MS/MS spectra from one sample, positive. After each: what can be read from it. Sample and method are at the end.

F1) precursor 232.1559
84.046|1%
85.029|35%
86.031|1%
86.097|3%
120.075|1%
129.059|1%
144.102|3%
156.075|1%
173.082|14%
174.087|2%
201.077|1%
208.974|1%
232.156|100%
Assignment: C11H21NO4, seen as [M+H]+: CAR 4:0. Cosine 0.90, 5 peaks. RT 97 s.
Fragment ions: 85.029 C4H5O2+; 144.102 C7H14NO2+ loss of C4H8O2; 173.082 C8H13O4+ loss of C3H9N; 232.156 C11H22NO4+ (precursor)

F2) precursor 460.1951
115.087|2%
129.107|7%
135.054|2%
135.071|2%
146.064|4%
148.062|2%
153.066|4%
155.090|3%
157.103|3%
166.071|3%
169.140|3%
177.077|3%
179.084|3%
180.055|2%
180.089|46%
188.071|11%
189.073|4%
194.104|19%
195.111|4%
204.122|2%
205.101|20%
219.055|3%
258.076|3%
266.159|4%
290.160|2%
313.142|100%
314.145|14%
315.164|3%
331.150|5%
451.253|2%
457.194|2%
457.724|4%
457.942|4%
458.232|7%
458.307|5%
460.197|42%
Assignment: [M+H]+ of C20H25N7O6: 5-methyltetrahydrofolic acid, CN1c2c(nc(N)[nH]c2=O)NCC1CNc1ccc(C(=O)NC(CCC(=O)O)C(=O)O)cc1, or an isomer much like it. RT 98 s.
Chance of each structure for C20H25N7O6 [M+H]+: 5-methyltetrahydrofolic acid, CN1c2c(nc(N)[nH]c2=O)NCC1CNc1ccc(C(=O)NC(CCC(=O)O)C(=O)O)cc1, p=0.45; something else, p=0.55

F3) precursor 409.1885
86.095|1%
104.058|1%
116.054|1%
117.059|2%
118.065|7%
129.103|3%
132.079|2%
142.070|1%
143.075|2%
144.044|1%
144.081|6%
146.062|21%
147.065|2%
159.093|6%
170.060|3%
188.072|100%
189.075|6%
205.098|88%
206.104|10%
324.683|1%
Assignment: Composition C22H25N4O4+; not identified further. Class: Indoles and derivatives. RT 100 s.
Fragment ions: 118.065 C8H8N+; 144.081 C10H10N+; 146.062 C9H8NO+; 159.093 C10H11N2+; 188.072 C11H10NO2+; 205.098 C11H13N2O2+

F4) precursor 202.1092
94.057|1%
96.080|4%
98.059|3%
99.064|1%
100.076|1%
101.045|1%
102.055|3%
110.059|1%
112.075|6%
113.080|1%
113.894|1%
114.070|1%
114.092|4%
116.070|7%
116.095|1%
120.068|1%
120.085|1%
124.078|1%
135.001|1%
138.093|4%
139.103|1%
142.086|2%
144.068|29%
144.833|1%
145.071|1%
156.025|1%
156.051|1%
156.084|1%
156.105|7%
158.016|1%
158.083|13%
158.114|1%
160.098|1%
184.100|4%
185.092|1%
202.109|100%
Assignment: Likely formula C9H15NO4 ([M+H]+, ion C9H16NO4+). Class: Carboxylic acids and derivatives. RT 112 s.
Fragment ions: 96.080 C6H10N+; 98.059 C5H8NO+; 102.055 C4H8NO2+; 112.075 C6H10NO+ loss of C3H6O3; 114.092 C6H12NO+ loss of C3H4O3; 116.070 C5H10NO2+ loss of C4H6O2; 124.078 C7H10NO+ loss of C2H6O3; 138.093 C8H12NO+ loss of CH2O2 + H2O; 142.086 C7H12NO2+ loss of C2H4O2; 144.068 C6H10NO3+ loss of C3H6O; 158.083 C7H12NO3+ loss of C2H4O; 184.100 C9H14NO3+ loss of H2O; 202.109 C9H16NO4+ (precursor)
Chance of each structure for C9H15NO4 [M+H]+: CC(=O)CC(C)NC(C(C)=O)C(=O)O (in silico), p=0.18; something else, p=0.82

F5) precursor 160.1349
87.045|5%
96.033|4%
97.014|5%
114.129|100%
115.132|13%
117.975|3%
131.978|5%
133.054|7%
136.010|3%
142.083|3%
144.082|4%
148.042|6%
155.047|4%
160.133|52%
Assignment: Composition C8H18NO2+; not identified further. RT 113 s.
Fragment ions: 87.045 C4H7O2+ loss of C4H11N; 114.129 C7H16N+ loss of CH2O2; 160.133 C8H18NO2+ (precursor)

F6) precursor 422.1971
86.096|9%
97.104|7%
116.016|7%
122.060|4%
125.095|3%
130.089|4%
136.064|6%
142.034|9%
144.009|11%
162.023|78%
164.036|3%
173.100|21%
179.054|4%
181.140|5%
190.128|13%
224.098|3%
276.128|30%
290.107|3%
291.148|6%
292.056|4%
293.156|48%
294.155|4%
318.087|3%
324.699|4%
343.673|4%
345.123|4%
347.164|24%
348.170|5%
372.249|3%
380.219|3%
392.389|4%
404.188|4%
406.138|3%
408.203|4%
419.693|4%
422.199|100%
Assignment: Likely formula C17H31N3O7S ([M+H]+, ion C17H32N3O7S+). RT 119 s.
Fragment ions: 86.096 C5H12N+; 97.104 C7H13+; 116.016 C4H6NOS+; 122.060 C7H8NO+; 130.089 C6H12NO2+; 162.023 C5H8NO3S+; 164.036 C8H6NO3+; 173.100 C9H17OS+; 190.128 C9H20NOS+; 224.098 C8H18NO4S+; 276.128 C12H22NO4S+; 290.107 C12H20NO5S+; 293.156 C12H25N2O4S+; 347.164 C15H27N2O5S+ loss of C2H5NO2; 404.188 C17H30N3O6S+ loss of H2O; 422.199 C17H32N3O7S+ (precursor)
Chance of each structure for C17H31N3O7S [M+H]+: CCCC(C)(CCO)SCC(NC(=O)CCC(N)C(=O)O)C(=O)NCC(=O)O, p=0.08; CCCCC(CCO)SCC(NC(=O)CCC(N)C(=O)O)C(=O)NCC(=O)O (in silico), p=0.05; NC(CCC(=O)NC(CSCCCCCCCO)C(=O)NCC(=O)O)C(=O)O (in silico), p=0.04; CCCCCC(CO)SCC(NC(=O)CCC(N)C(=O)O)C(=O)NCC(=O)O (in silico), p=0.03; something else, p=0.80

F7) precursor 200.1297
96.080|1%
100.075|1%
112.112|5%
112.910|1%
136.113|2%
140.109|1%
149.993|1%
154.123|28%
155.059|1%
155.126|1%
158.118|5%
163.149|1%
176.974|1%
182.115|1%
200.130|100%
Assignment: Likely formula C10H17NO3 ([M+H]+, ion C10H18NO3+). RT 137 s.
Fragment ions: 112.112 C7H14N+ loss of C3H4O3; 136.113 C9H14N+ loss of CH2O2 + H2O; 154.123 C9H16NO+ loss of CH2O2; 158.118 C8H16NO2+ loss of C2H2O; 200.130 C10H18NO3+ (precursor)
Chance of each structure for C10H17NO3 [M+H]+: CC(=O)CC(C)=NC(C(=O)O)C(C)C (in silico), p=0.15; something else, p=0.85

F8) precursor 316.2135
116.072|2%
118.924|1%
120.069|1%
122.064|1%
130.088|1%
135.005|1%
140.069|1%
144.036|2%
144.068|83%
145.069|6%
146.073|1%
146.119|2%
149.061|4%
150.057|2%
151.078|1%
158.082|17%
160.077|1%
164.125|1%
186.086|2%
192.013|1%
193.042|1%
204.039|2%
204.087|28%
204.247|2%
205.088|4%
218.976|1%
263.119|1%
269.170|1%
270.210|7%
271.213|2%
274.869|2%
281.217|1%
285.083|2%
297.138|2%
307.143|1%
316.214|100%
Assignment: Likely formula C16H29NO5 ([M+H]+, ion C16H30NO5+). Class: Carboxylic acids and derivatives. RT 150 s.
Fragment ions: 144.068 C6H10NO3+; 149.061 C9H9O2+; 158.082 C7H12NO3+; 204.087 C8H14NO5+; 270.210 C15H28NO3+ loss of CH2O2; 316.214 C16H30NO5+ (precursor)

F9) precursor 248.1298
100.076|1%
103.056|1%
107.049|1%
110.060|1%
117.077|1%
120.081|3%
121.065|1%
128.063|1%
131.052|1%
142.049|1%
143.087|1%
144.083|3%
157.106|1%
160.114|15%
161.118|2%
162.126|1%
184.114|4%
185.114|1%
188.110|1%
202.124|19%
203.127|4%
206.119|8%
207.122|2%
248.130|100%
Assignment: Likely formula C14H17NO3 ([M+H]+, ion C14H18NO3+). Class: Carboxylic acids and derivatives. RT 152 s.
Fragment ions: 100.076 C5H10NO+; 103.056 C8H7+; 107.049 C7H7O+; 110.060 C6H8NO+; 120.081 C8H10N+; 131.052 C9H7O+; 142.049 C6H8NO3+; 143.087 C11H11+; 144.083 C10H10N+; 160.114 C11H14N+ loss of C3H4O3; 184.114 C13H14N+ loss of CH2O2 + H2O; 202.124 C13H16NO+ loss of CH2O2; 206.119 C12H16NO2+ loss of C2H2O; 248.130 C14H18NO3+ (precursor)
Chance of each structure for C14H17NO3 [M+H]+: 2-(4-oxopent-2-en-2-ylamino)-3-phenylpropanoic acid, CC(=O)C=C(C)NC(Cc1ccccc1)C(=O)O, p=0.36; something else, p=0.64

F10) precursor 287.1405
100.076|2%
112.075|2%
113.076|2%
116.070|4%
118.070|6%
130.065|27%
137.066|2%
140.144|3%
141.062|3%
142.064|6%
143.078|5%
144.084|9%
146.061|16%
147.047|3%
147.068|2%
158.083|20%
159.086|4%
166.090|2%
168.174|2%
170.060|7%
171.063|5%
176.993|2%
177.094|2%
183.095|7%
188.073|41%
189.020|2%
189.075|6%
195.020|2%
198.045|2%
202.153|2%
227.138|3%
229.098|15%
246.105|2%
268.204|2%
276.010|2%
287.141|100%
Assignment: Likely formula C16H18N2O3 ([M+H]+, ion C16H19N2O3+). RT 152 s.
Fragment ions: 100.076 C5H10NO+; 112.075 C6H10NO+; 116.070 C5H10NO2+; 130.065 C9H8N+; 142.064 C10H8N+; 146.061 C9H8NO+; 158.083 C7H12NO3+; 170.060 C11H8NO+; 177.094 C11H13O2+; 188.073 C11H10NO2+ loss of C5H9NO; 229.098 C13H13N2O2+ loss of C3H6O; 287.141 C16H19N2O3+ (precursor)
Chance of each structure for C16H18N2O3 [M+H]+: CC(=O)C=C(C)NC(Cc1c[nH]c2ccccc12)C(=O)O, p=0.49; something else, p=0.51

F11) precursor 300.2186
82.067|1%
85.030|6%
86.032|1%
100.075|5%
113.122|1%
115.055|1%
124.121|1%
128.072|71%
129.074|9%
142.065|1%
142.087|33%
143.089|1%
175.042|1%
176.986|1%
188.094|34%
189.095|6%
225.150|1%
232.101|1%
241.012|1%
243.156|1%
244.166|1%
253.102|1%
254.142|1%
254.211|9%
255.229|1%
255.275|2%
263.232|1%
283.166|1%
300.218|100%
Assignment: Likely formula C16H29NO4 ([M+H]+, ion C16H30NO4+). RT 156 s.
Fragment ions: 85.030 C4H5O2+; 100.075 C5H10NO+; 128.072 C6H10NO2+; 142.087 C7H12NO2+; 188.094 C8H14NO4+; 254.211 C15H28NO2+ loss of CH2O2; 300.218 C16H30NO4+ (precursor)
Chance of each structure for C16H29NO4 [M+H]+: 4-(2-ethylhexoxy)-4-oxo-2-pyrrolidin-1-ylbutanoic acid, CCCCC(CC)COC(=O)CC(C(=O)O)N1CCCC1, p=0.22; CCCCC(CC)COC(=O)CCN1CCCC1C(=O)O (in silico), p=0.08; something else, p=0.70

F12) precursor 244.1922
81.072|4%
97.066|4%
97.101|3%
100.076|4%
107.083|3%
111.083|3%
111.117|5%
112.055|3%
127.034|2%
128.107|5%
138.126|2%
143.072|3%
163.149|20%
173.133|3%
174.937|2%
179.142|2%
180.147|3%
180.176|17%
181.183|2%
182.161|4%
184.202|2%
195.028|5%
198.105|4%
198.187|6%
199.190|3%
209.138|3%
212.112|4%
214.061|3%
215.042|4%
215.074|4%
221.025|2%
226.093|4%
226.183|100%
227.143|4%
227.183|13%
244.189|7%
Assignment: Likely formula C13H25NO3 ([M+H]+, ion C13H26NO3+). RT 159 s.
Fragment ions: 100.076 C5H10NO+; 111.117 C8H15+; 128.107 C7H14NO+; 163.149 C12H19+ loss of CH7NO3; 180.176 C12H22N+ loss of CH2O2 + H2O; 198.187 C12H24NO+ loss of CH2O2; 226.183 C13H24NO2+ loss of H2O

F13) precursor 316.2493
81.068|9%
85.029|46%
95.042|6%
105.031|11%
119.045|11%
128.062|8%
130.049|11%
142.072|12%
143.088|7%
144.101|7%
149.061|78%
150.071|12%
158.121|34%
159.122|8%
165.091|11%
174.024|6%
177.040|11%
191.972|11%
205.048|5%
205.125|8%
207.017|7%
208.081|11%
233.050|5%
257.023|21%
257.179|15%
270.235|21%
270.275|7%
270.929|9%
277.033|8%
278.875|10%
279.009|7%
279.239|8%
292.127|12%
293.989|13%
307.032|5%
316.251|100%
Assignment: Lipid: CAR 10:0 (C17H33NO4, [M+H]+). RT 167 s.
Fragment ions: 85.029 C4H5O2+; 144.101 C7H14NO2+; 149.061 C9H9O2+; 165.091 C10H13O2+; 257.179 C14H25O4+ loss of C3H9N; 316.251 C17H34NO4+ (precursor)

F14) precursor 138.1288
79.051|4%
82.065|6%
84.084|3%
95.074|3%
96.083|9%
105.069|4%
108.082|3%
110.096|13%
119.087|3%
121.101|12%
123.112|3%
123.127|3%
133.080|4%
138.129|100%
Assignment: Composition C9H16N+; not identified further. RT 184 s.
Fragment ions: 82.065 C5H8N+ loss of C4H8; 96.083 C6H10N+ loss of C3H6; 108.082 C7H10N+ loss of C2H6; 110.096 C7H12N+ loss of C2H4; 121.101 C9H13+ loss of NH3; 138.129 C9H16N+ (precursor)
Chance of each structure for C9H15N [M+H]+: 7-methylocta-5,7-dien-4-imine, C=C(C)C=CC(=N)CCC, p=0.05; nona-5,7-dien-4-imine, CC=CC=CC(=N)CCC, p=0.05; nona-3,5,7-trien-4-amine, CC=CC=CC(N)=CCC, p=0.04; something else, p=0.86

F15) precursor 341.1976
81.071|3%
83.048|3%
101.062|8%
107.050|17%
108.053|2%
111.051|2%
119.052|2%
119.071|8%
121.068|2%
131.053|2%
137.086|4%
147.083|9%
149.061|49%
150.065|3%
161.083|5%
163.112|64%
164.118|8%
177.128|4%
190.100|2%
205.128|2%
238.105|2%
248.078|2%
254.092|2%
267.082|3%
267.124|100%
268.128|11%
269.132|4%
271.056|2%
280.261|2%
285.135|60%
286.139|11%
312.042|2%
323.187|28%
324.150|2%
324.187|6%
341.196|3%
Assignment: Likely formula C18H28O6 ([M+H]+, ion C18H29O6+). RT 190 s.
Fragment ions: 101.062 C5H9O2+; 107.050 C7H7O+; 119.071 C5H11O3+; 149.061 C9H9O2+; 161.083 C7H13O4+; 163.112 C11H15O+; 177.128 C12H17O+; 267.124 C14H19O5+ loss of C4H10O; 285.135 C14H21O6+ loss of C4H8; 323.187 C18H27O5+ loss of H2O; 341.196 C18H29O6+ (precursor)
Chance of each structure for C18H28O6 [M+H]+: CC(C)(C)c1cc(CCC(=O)OCC(CO)(CO)CO)ccc1O (in silico), p=0.21; something else, p=0.79

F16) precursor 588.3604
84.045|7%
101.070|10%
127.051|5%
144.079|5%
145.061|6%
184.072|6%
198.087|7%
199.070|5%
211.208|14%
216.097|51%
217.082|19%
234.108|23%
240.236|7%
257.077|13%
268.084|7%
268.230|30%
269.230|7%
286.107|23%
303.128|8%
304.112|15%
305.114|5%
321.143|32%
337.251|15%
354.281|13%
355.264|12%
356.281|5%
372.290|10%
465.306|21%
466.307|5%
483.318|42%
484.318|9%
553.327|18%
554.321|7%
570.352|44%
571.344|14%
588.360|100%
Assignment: Likely formula C27H49N5O9 ([M+H]+, ion C27H50N5O9+). Class: Polypeptides. RT 193 s.
Fragment ions: 84.045 C4H6NO+; 127.051 C5H7N2O2+; 145.061 C5H9N2O3+; 184.072 C7H10N3O3+; 198.087 C8H12N3O3+; 211.208 C14H27O+; 217.082 C8H13N2O5+; 234.108 C8H16N3O5+; 240.236 C15H30NO+; 268.230 C16H30NO2+; 269.230 C20H29+; 303.128 C18H15N4O+; 356.281 C20H38NO4+; 483.318 C24H43N4O6+; 484.318 C23H42N5O6+; 553.327 C27H45N4O8+ loss of H2O + NH3; 554.321 C26H44N5O8+ loss of CH6O; 570.352 C27H48N5O8+ loss of H2O; 588.360 C27H50N5O9+ (precursor)

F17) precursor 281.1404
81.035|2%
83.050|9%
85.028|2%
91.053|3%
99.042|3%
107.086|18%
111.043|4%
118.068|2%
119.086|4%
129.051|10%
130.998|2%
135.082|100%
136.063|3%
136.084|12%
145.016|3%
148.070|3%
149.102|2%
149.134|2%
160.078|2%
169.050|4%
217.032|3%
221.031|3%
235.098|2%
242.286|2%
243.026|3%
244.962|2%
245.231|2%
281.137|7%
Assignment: Composition C15H21O5+; not identified further. RT 201 s.
Fragment ions: 83.050 C5H7O+; 107.086 C8H11+; 111.043 C6H7O2+; 135.082 C9H11O+; 281.137 C15H21O5+ (precursor)
Chance of each structure for C15H22O6 [M+H-H2O]+: Cc1ccc(C2OC(CO)C(O)C(C(O)CO)O2)cc1C, p=0.10; Cc1ccc(C2OCC(O)C(C(O)C(O)CO)O2)cc1C, p=0.05; something else, p=0.85

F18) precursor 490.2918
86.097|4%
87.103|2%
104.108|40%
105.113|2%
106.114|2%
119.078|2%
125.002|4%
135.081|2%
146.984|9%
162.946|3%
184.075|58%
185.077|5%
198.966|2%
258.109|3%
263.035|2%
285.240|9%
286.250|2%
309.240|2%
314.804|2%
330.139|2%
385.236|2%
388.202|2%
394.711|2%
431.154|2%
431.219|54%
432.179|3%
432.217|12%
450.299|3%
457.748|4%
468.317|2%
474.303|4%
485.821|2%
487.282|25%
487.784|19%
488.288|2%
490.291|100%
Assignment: C22H46NO7P, [M+Na]+: LPC 14:0 or an isomer (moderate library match). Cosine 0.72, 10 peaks. RT 205 s.
Fragment ions: 86.097 C5H12N+; 104.108 C5H14NO+; 431.219 C19H37NaO7P+ loss of C3H9N; 432.217 C18H36NNaO7P+ loss of C4H10

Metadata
Mass spectrometer: maXis
Preparation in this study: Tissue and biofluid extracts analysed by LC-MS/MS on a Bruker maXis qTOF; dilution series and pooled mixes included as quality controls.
Run type: pooled QC
Study: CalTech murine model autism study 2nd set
